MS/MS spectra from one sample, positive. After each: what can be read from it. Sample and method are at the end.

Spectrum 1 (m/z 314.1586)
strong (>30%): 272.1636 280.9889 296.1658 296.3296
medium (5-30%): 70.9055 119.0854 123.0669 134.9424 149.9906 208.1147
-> No annotation. Observed at 498 s.

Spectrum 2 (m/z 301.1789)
strong (>30%): 301.1787 [C19H25O3+ precursor]
medium (5-30%): 109.1007 [C8H13+] 131.0850 [C10H11+] 255.1734 [C18H23O+ (CH2O2 lost)] 283.1682 [C19H23O2+ (H2O lost)]
weak (<5%): 240.2309 241.1231 241.1590 259.1694 283.2044
-> Ion formula C19H25O3+; adduct and structure open. Estimated probability 1.00. Observed at 506 s.

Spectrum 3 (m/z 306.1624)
strong (>30%): 106.0645 [C7H8N+] 116.0522 [C5H10NS+] 201.1048 [C9H17N2OS+]
medium (5-30%): 57.0695 [C4H9+ (piece *C(C)(C)C)] 86.0595 [C4H8NO+] 145.0424 [C5H9N2OS+] 208.0529 250.1000 [C12H16N3OS+ (piece *N=C1SCN(c2ccccc2)C(=O)N1C(C)C)]
-> Putatively buprofezin (C16H23N3OS, [M+H]+): CC(C)N1C(=O)N(c2ccccc2)CSC1=NC(C)(C)C Isomers are not excluded. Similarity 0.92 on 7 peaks. Observed at 529 s.

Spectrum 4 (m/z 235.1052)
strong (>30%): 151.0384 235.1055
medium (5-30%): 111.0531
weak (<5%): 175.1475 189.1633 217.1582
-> Unassigned. Observed at 545 s.

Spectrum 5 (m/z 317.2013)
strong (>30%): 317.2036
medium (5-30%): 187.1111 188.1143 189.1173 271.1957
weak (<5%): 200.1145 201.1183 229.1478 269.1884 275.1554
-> No annotation. Observed at 549 s.

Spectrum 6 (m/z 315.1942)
strong (>30%): 187.1112 [C13H15O+] 315.1944 [C20H27O3+ precursor]
medium (5-30%): 269.1892 [C19H25O+ (CH2O2 lost)]
weak (<5%): 199.1112 [C14H15O+] 213.1269 [C15H17O+] 227.1424 [C16H19O+ (C4H8O2 lost)]
-> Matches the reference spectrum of 1,4a-dimethyl-9-oxo-7-propan-2-yl-3,4,10,10a-tetrahydro-2H-phenanthrene-1-carboxylic acid. Formula C20H26O3, ion [M+H]+, structure CC(C)c1ccc2c(c1)C(=O)CC1C(C)(C(=O)O)CCCC21C. Compound class: Prenol lipids. Observed at 550 s.

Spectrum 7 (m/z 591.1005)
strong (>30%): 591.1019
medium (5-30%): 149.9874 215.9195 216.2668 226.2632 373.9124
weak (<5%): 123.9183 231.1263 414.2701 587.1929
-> No confident match or formula. Observed at 572 s.

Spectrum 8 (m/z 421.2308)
strong (>30%): 146.9812 [C2H5NaO4P+] 321.1425 [C12H27NaO6P+] 421.2283 [C18H39NaO7P+ precursor]
medium (5-30%): 203.0437 [C6H13NaO4P+] 221.0542 [C6H15NaO5P+]
-> C18H39NaO7P+; most likely C18H39O7P as [M+Na]+. No structure assigned. Likely class: Organic phosphoric acids and derivatives. Estimated probability 1.00. Observed at 576 s.
Ranked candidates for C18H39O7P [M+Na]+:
- Tri(butoxyethyl)phosphate, CCCCOCCOP(=O)(OCCOCCCC)OCCOCCCC: 17%
- something else: 83%

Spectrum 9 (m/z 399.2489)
strong (>30%): 101.0955 [C6H13O+] 199.0722 [C6H16O5P+] 399.2467 [C18H40O7P+ precursor]
medium (5-30%): 57.0705 [C4H9+] 83.0850 [C6H11+] 98.9837 [H4O4P+] 109.1005 125.0953 143.0097 [C2H8O5P+] 299.1599 [C12H28O6P+]
-> Level 3: C18H39O7P | [M+H]+ | Tri(butoxyethyl)phosphate or isomer | CCCCOCCOP(=O)(OCCOCCCC)OCCOCCCC. Compound class: Organic acids and derivatives > Organic phosphoric acids and derivatives. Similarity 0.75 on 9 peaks. Observed at 576 s.

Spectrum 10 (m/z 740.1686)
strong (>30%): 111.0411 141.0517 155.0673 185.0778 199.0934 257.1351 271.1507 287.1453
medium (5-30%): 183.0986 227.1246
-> Unknown. Observed at 585 s.

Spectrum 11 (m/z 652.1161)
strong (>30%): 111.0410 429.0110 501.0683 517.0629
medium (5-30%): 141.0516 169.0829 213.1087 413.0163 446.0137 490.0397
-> Unknown. Observed at 588 s.

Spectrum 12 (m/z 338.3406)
strong (>30%): 97.1006 [C7H13+] 303.3035 [C22H39+ (H2O + NH3 lost)] 321.3139 [C22H41O+ (NH3 lost)] 338.3404 [C22H44NO+ precursor]
medium (5-30%): 83.0850 [C6H11+] 95.0850 [C7H11+] 111.1162 [C8H15+] 114.0908 [C6H12NO+] 135.1163 [C10H15+] 149.1319 [C11H17+]
-> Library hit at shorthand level: FA 22:1 amide | C22H43NO | [M+H]+. The chain is known only by its carbons and double bonds. Class: fatty acid amide. Observed at 689 s.

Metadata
Source given for the study: environmental samples
Mass spectrometer: LTQ Orbitrap Elite
Study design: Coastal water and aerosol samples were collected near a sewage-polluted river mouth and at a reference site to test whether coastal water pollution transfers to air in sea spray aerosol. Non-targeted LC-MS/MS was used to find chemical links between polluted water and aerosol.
This injection: material: sea spray aerosol on filter
Dataset: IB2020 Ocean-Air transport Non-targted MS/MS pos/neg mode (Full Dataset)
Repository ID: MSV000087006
